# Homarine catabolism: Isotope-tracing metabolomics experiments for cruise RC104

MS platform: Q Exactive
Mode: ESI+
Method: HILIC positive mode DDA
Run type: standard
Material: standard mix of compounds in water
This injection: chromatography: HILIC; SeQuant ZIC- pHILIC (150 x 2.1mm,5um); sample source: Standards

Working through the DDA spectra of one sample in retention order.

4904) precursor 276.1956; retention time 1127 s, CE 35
strong (>30%): 234.1850 [C15H24NO+] 276.1955 [precursor]
medium (5-30%): 57.0706 [C4H9+] 161.0961 [C11H13O+] 177.1273 [C12H17O+] 217.1584 [C15H21O+] 233.1898 [C16H25O+]
weak (<5%): 163.1119 178.1221 203.1067 220.1329 [C13H18NO2+] 259.1693 [C17H23O2+]
Annotation: Ion formula C17H26NO2+; adduct and structure open. (p = 0.93).
Ranked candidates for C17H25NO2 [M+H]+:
  CC(C)(C)c1cc(C2CC(=O)N2)cc(C(C)(C)C)c1O (in silico) 10%
  3-(3,5-ditert-butyl-2-hydroxyphenyl)prop-2-enamide, CC(C)(C)c1cc(C=CC(N)=O)c(O)c(C(C)(C)C)c1 3%
  something else 87%

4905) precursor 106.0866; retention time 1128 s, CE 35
strong (>30%): 64.9554 70.0658 [C4H8N+] 88.0762 [C4H10NO+] 106.0865 [precursor]
medium (5-30%): 78.9649
Annotation: Diethanolamine, OCCNCCO; C4H11NO2, [M+H]+. No standard was run. Likely class: Organonitrogen compounds. (p = 0.96).
Ranked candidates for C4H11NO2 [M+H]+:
  Diethanolamine, OCCNCCO 96%
  something else 4%

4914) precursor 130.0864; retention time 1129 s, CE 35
strong (>30%): 57.0707 [C4H9+] 74.0970 [C4H12N+] 84.0813 [C5H10N+] 112.0759 [C6H10NO+] 130.0865 [precursor]
medium (5-30%): 64.0898
Annotation: Likely formula C6H11NO2 ([M+H]+, ion C6H12NO2+). (p = 0.71).
Ranked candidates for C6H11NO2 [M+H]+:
  Nipecotic acid, O=C(O)C1CCCNC1 12%
  something else 88%

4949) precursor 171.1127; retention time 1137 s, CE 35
strong (>30%): 89.0715 [C3H9N2O+] 125.1075 [C7H13N2+] 171.1128 [precursor]
medium (5-30%): 72.0451 [C3H6NO+] 83.0861 [C6H11+]
weak (<5%): 55.0550 96.0530 108.0812 111.0920 114.0917 126.0914 130.9331 148.9434 154.0860
Annotation: Ion formula C8H15N2O2+; adduct and structure open. (p = 0.99)

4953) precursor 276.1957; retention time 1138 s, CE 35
strong (>30%): 234.1851 [C15H24NO+] 276.1956 [precursor]
medium (5-30%): 57.0706 [C4H9+] 161.0960 [C11H13O+] 177.1273 [C12H17O+] 217.1586 [C15H21O+] 220.1331 [C13H18NO2+] 233.1898 [C16H25O+] 259.1693 [C17H23O2+]
weak (<5%): 163.1116 178.1225 203.1066 [C13H15O2+] 219.0334 231.1746
Annotation: Ion formula C17H26NO2+; adduct and structure open. (p = 0.93).
Ranked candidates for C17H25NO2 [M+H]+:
  CC(C)(C)c1cc(C2CC(=O)N2)cc(C(C)(C)C)c1O (in silico) 10%
  3-(3,5-ditert-butyl-2-hydroxyphenyl)prop-2-enamide, CC(C)(C)c1cc(C=CC(N)=O)c(O)c(C(C)(C)C)c1 3%
  something else 87%

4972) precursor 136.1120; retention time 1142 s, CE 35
strong (>30%): 136.1120 [precursor]
weak (<5%): 94.0405 119.0353 121.0887 [C8H11N+•]
Annotation: Ion formula C9H14N+; adduct and structure open. (p = 1.00)

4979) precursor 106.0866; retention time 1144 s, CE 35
strong (>30%): 64.9555 70.0658 [C4H8N+] 88.0763 [C4H10NO+] 106.0866 [precursor]
Annotation: Diethanolamine, OCCNCCO; C4H11NO2, [M+H]+. No standard was run. Likely class: Organonitrogen compounds. (p = 0.96).
Ranked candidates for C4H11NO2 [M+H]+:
  Diethanolamine, OCCNCCO 96%
  something else 4%

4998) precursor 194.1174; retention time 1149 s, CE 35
strong (>30%): 72.0815 [C4H10N+] 135.0441 [C8H7O2+] 194.1176 [precursor]
medium (5-30%): 58.0659 [C3H8N+] 71.0736 123.0111 147.0809 [C10H11O+] 171.0613
weak (<5%): 72.9024 102.0400 107.0494 141.0215 148.0457 189.0719
Annotation: Ion formula C11H16NO2+; adduct and structure open. (p = 1.00)

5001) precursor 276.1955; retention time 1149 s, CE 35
strong (>30%): 234.1852 [C15H24NO+] 276.1956 [precursor]
medium (5-30%): 57.0707 [C4H9+] 161.0961 [C11H13O+] 177.1274 [C12H17O+] 217.1588 [C15H21O+] 220.1331 [C13H18NO2+] 233.1900 [C16H25O+]
weak (<5%): 163.1117 178.1227 203.1068 259.1690 [C17H23O2+]
Annotation: Ion formula C17H26NO2+; adduct and structure open. (p = 0.93).
Ranked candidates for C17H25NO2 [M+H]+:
  CC(C)(C)c1cc(C2CC(=O)N2)cc(C(C)(C)C)c1O (in silico) 10%
  3-(3,5-ditert-butyl-2-hydroxyphenyl)prop-2-enamide, CC(C)(C)c1cc(C=CC(N)=O)c(O)c(C(C)(C)C)c1 3%
  something else 87%

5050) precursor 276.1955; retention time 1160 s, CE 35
strong (>30%): 234.1850 [C15H24NO+] 276.1955 [precursor]
medium (5-30%): 57.0707 [C4H9+] 161.0960 [C11H13O+] 177.1273 [C12H17O+] 217.1585 [C15H21O+] 220.1331 [C13H18NO2+] 233.1898 [C16H25O+] 259.1697 [C17H23O2+]
weak (<5%): 163.1117 178.1224 203.1065 [C13H15O2+] 215.8604
Annotation: Ion formula C17H26NO2+; adduct and structure open. (p = 0.93).
Ranked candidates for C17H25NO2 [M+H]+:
  CC(C)(C)c1cc(C2CC(=O)N2)cc(C(C)(C)C)c1O (in silico) 10%
  3-(3,5-ditert-butyl-2-hydroxyphenyl)prop-2-enamide, CC(C)(C)c1cc(C=CC(N)=O)c(O)c(C(C)(C)C)c1 3%
  something else 87%

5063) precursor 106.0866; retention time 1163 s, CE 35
strong (>30%): 64.9555 70.0657 [C4H8N+] 88.0762 [C4H10NO+] 106.0865 [precursor]
medium (5-30%): 80.9922
Annotation: Diethanolamine, OCCNCCO; C4H11NO2, [M+H]+. No standard was run. (p = 0.96).
Ranked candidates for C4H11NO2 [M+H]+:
  Diethanolamine, OCCNCCO 96%
  something else 4%

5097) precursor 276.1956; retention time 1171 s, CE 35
strong (>30%): 234.1850 [C15H24NO+] 276.1956 [precursor]
medium (5-30%): 57.0706 [C4H9+] 161.0961 [C11H13O+] 177.1272 [C12H17O+] 217.1586 [C15H21O+] 220.1332 [C13H18NO2+] 233.1899 [C16H25O+]
weak (<5%): 163.1118 178.1227 203.1064 [C13H15O2+] 259.1688
Annotation: Ion formula C17H26NO2+; adduct and structure open. (p = 0.93).
Ranked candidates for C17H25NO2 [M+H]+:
  CC(C)(C)c1cc(C2CC(=O)N2)cc(C(C)(C)C)c1O (in silico) 10%
  3-(3,5-ditert-butyl-2-hydroxyphenyl)prop-2-enamide, CC(C)(C)c1cc(C=CC(N)=O)c(O)c(C(C)(C)C)c1 3%
  something else 87%

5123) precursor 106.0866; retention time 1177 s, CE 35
strong (>30%): 64.9555 70.0660 [C4H8N+] 88.0763 [C4H10NO+] 106.0867 [precursor]
medium (5-30%): 56.0056
Annotation: Diethanolamine, OCCNCCO; C4H11NO2, [M+H]+. No standard was run. Likely class: Organonitrogen compounds. (p = 0.96).
Ranked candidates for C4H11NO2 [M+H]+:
  Diethanolamine, OCCNCCO 96%
  something else 4%

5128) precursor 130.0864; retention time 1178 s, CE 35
strong (>30%): 56.0502 [C3H6N+] 57.0707 [C4H9+] 74.0970 [C4H12N+] 84.0813 [C5H10N+] 112.0759 [C6H10NO+] 130.0862 [precursor]
medium (5-30%): 70.9355
Annotation: Likely formula C6H11NO2 ([M+H]+, ion C6H12NO2+). Likely class: Carboxylic acids and derivatives. (p = 0.90)

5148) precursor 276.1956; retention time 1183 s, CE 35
strong (>30%): 234.1850 [C15H24NO+] 276.1956 [precursor]
medium (5-30%): 57.0706 [C4H9+] 161.0960 [C11H13O+] 177.1273 [C12H17O+] 217.1586 [C15H21O+] 220.1330 [C13H18NO2+] 233.1898 [C16H25O+] 259.1688
weak (<5%): 163.1118 178.1227 203.1066
Annotation: Ion formula C17H26NO2+; adduct and structure open. (p = 0.93).
Ranked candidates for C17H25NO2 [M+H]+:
  CC(C)(C)c1cc(C2CC(=O)N2)cc(C(C)(C)C)c1O (in silico) 10%
  3-(3,5-ditert-butyl-2-hydroxyphenyl)prop-2-enamide, CC(C)(C)c1cc(C=CC(N)=O)c(O)c(C(C)(C)C)c1 3%
  something else 87%

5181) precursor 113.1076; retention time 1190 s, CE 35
strong (>30%): 70.0658 [C4H8N+] 96.0812 [C6H10N+] 113.1076 [precursor]
medium (5-30%): 58.0659 [C3H8N+] 72.0815 [C4H10N+]
weak (<5%): 56.0502 [C3H6N+] 79.0548 81.0578 94.0656
Annotation: Likely formula C6H12N2 ([M+H]+, ion C6H13N2+). (p = 0.96)

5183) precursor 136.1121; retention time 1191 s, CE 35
strong (>30%): 136.1121 [precursor]
weak (<5%): 64.0471 64.0802 79.0945 121.0889 [C8H11N+•]
Annotation: Ion formula C9H14N+; adduct and structure open. (p = 1.00)

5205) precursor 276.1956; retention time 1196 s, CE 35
strong (>30%): 234.1851 [C15H24NO+] 276.1956 [precursor]
medium (5-30%): 57.0707 [C4H9+] 161.0961 [C11H13O+] 177.1274 [C12H17O+] 217.1587 [C15H21O+] 220.1331 [C13H18NO2+] 233.1898 [C16H25O+]
weak (<5%): 163.1118 [C11H15O+] 178.1226 203.1064 218.8192 259.1695 [C17H23O2+]
Annotation: Ion formula C17H26NO2+; adduct and structure open. (p = 0.93).
Ranked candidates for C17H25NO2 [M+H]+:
  CC(C)(C)c1cc(C2CC(=O)N2)cc(C(C)(C)C)c1O (in silico) 10%
  3-(3,5-ditert-butyl-2-hydroxyphenyl)prop-2-enamide, CC(C)(C)c1cc(C=CC(N)=O)c(O)c(C(C)(C)C)c1 3%
  something else 87%

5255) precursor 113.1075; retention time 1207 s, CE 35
strong (>30%): 70.0658 [C4H8N+] 96.0812 [C6H10N+] 113.1076 [precursor]
medium (5-30%): 58.0659 [C3H8N+] 72.0814 [C4H10N+]
weak (<5%): 56.0503 79.0548
Annotation: Likely formula C6H12N2 ([M+H]+, ion C6H13N2+). (p = 0.96)

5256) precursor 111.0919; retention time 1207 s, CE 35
strong (>30%): 111.0920 [precursor]
medium (5-30%): 70.0658 [C4H8N+]
weak (<5%): 94.0656 [C6H8N+] 96.0687
Annotation: Ion formula C6H11N2+; adduct and structure open. (p = 0.99)

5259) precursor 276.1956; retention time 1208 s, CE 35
strong (>30%): 234.1852 [C15H24NO+] 276.1957 [precursor]
medium (5-30%): 57.0707 [C4H9+] 161.0962 [C11H13O+] 177.1274 [C12H17O+] 217.1587 [C15H21O+] 220.1333 [C13H18NO2+] 233.1900 [C16H25O+]
weak (<5%): 163.1115 178.1227 203.1069 259.1692 [C17H23O2+]
Annotation: Ion formula C17H26NO2+; adduct and structure open. (p = 0.99)

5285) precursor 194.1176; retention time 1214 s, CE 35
strong (>30%): 72.0815 [C4H10N+] 135.0442 [C8H7O2+] 194.1178 [precursor]
medium (5-30%): 58.0660 [C3H8N+] 71.0736 123.0114 147.0806 [C10H11O+] 171.0616
weak (<5%): 67.0390 70.0659 107.0495 148.0456 149.0599 [C9H9O2+] 166.0561
Annotation: Ion formula C11H16NO2+; adduct and structure open. (p = 1.00).
Ranked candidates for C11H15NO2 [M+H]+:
  3,4-Methylenedioxy-N-methylamphetamine (MDMA), CNC(C)Cc1ccc2c(c1)OCO2 12%
  1,3-Benzodioxolylbutanamine, CCC(N)Cc1ccc2c(c1)OCO2 6%
  3,4-Methylenedioxyphentermine, CC(C)(N)Cc1ccc2c(c1)OCO2 5%
  something else 77%

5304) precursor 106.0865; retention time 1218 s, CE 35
strong (>30%): 64.9555 70.0659 [C4H8N+] 88.0763 [C4H10NO+] 106.0866 [precursor]
medium (5-30%): 63.0964
Annotation: Diethanolamine, OCCNCCO; C4H11NO2, [M+H]+. No standard was run. (p = 0.96).
Ranked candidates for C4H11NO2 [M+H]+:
  Diethanolamine, OCCNCCO 96%
  something else 4%

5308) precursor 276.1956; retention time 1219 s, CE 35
strong (>30%): 234.1852 [C15H24NO+] 276.1957 [precursor]
medium (5-30%): 57.0707 [C4H9+] 161.0961 [C11H13O+] 177.1274 [C12H17O+] 215.0684 217.1585 [C15H21O+] 220.1331 [C13H18NO2+] 233.1898 [C16H25O+]
weak (<5%): 163.1116 178.1229 203.1068 259.1689 [C17H23O2+]
Annotation: Ion formula C17H26NO2+; adduct and structure open. (p = 0.93).
Ranked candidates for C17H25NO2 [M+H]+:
  CC(C)(C)c1cc(C2CC(=O)N2)cc(C(C)(C)C)c1O (in silico) 10%
  3-(3,5-ditert-butyl-2-hydroxyphenyl)prop-2-enamide, CC(C)(C)c1cc(C=CC(N)=O)c(O)c(C(C)(C)C)c1 3%
  something else 87%

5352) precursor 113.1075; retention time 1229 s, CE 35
strong (>30%): 70.0658 [C4H8N+] 96.0812 [C6H10N+] 113.1076 [precursor]
medium (5-30%): 56.0503 [C3H6N+] 58.0659 [C3H8N+] 72.0815 [C4H10N+]
weak (<5%): 79.0549 81.0579
Annotation: Likely formula C6H12N2 ([M+H]+, ion C6H13N2+). (p = 0.96)

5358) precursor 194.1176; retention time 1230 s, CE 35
strong (>30%): 72.0815 [C4H10N+] 135.0441 [C8H7O2+] 194.1176 [precursor]
medium (5-30%): 58.0659 [C3H8N+] 71.0735 123.0113 171.0614
weak (<5%): 59.0499 [C3H7O+] 102.0403 107.0493 [C7H7O+] 141.0216 147.0804 [C10H11O+] 148.0456 189.0720
Annotation: Ion formula C11H16NO2+; adduct and structure open. (p = 0.99)

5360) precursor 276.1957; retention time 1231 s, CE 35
strong (>30%): 234.1851 [C15H24NO+] 276.1957 [precursor]
medium (5-30%): 57.0707 [C4H9+] 161.0961 [C11H13O+] 177.1274 [C12H17O+] 217.1587 [C15H21O+] 220.1331 [C13H18NO2+] 233.1899 [C16H25O+]
weak (<5%): 163.1118 178.1224 203.1065 220.8036 259.1690 [C17H23O2+]
Annotation: Ion formula C17H26NO2+; adduct and structure open. (p = 0.93).
Ranked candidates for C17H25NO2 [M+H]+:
  CC(C)(C)c1cc(C2CC(=O)N2)cc(C(C)(C)C)c1O (in silico) 10%
  3-(3,5-ditert-butyl-2-hydroxyphenyl)prop-2-enamide, CC(C)(C)c1cc(C=CC(N)=O)c(O)c(C(C)(C)C)c1 3%
  something else 87%

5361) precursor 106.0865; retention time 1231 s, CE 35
strong (>30%): 64.9554 70.0659 [C4H8N+] 88.0763 [C4H10NO+] 106.0866 [precursor]
medium (5-30%): 82.9204 91.9785 92.0415
Annotation: Diethanolamine, OCCNCCO; C4H11NO2, [M+H]+. No standard was run. Likely class: Organonitrogen compounds. (p = 0.95).
Ranked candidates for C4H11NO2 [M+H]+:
  Diethanolamine, OCCNCCO 95%
  something else 5%

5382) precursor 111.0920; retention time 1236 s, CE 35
strong (>30%): 111.0920 [precursor]
medium (5-30%): 70.0659 [C4H8N+]
weak (<5%): 83.0611 94.0657 [C6H8N+] 96.0687
Annotation: Ion formula C6H11N2+; adduct and structure open. (p = 0.99)

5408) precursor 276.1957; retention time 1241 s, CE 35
strong (>30%): 234.1852 [C15H24NO+] 276.1958 [precursor]
medium (5-30%): 57.0707 [C4H9+] 161.0961 [C11H13O+] 177.1274 [C12H17O+] 217.1587 [C15H21O+] 220.1332 [C13H18NO2+] 233.1901 [C16H25O+]
weak (<5%): 163.1117 178.1227 203.1070 216.8205 259.1695 [C17H23O2+]
Annotation: Ion formula C17H26NO2+; adduct and structure open. (p = 0.93).
Ranked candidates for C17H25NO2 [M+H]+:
  CC(C)(C)c1cc(C2CC(=O)N2)cc(C(C)(C)C)c1O (in silico) 10%
  3-(3,5-ditert-butyl-2-hydroxyphenyl)prop-2-enamide, CC(C)(C)c1cc(C=CC(N)=O)c(O)c(C(C)(C)C)c1 3%
  something else 87%

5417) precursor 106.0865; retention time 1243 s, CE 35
strong (>30%): 64.9555 70.0658 [C4H8N+] 88.0763 [C4H10NO+] 106.0867 [precursor]
medium (5-30%): 58.0660 [C3H8N+] 64.9279 68.9877 72.9894
Annotation: Diethanolamine, OCCNCCO; C4H11NO2, [M+H]+. No standard was run. Likely class: Organonitrogen compounds. (p = 0.94).
Ranked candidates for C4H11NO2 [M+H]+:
  Diethanolamine, OCCNCCO 94%
  something else 6%

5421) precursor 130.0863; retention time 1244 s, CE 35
strong (>30%): 56.0503 [C3H6N+] 57.0706 [C4H9+] 74.0972 [C4H12N+] 84.0813 [C5H10N+] 112.0762 [C6H10NO+] 117.0634 130.0865 [precursor]
Annotation: Likely formula C6H11NO2 ([M+H]+, ion C6H12NO2+). Likely class: Carboxylic acids and derivatives. (p = 0.90)

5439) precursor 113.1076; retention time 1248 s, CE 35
strong (>30%): 70.0659 [C4H8N+] 96.0813 [C6H10N+] 113.1077 [precursor]
medium (5-30%): 58.0659 [C3H8N+] 72.0815 [C4H10N+]
weak (<5%): 56.0503 [C3H6N+] 79.0549
Annotation: Likely formula C6H12N2 ([M+H]+, ion C6H13N2+). (p = 0.96)
